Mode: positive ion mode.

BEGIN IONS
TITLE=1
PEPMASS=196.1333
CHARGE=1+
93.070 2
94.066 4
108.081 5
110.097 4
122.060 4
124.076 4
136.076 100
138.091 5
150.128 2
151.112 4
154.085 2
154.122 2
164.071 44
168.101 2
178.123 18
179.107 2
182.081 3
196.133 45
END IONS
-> Composition C11H18NO2+; not identified further. (p = 0.98). Retention time: 4.7 min.
Assigned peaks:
  196.133 = C11H18NO2+ (precursor)
  178.123 = C11H16NO+
  138.091 = C8H12NO+
  136.076 = C8H10NO+
  122.060 = C7H8NO+
  108.081 = C7H10N+

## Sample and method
Source given for the study: environmental samples
Instrument: Q Exactive
Preparation in this study: Solid-phase extraction (PPL) of seawater DOM; 2D-LC with first-dimension fractionation, then reversed-phase LC-MS/MS on Q Exactive, acidic and basic conditions.
This injection: setting: surface seawater, pier; material: seawater dissolved organic matter; method: acidic mobile phase
Study: 2D-DOM I
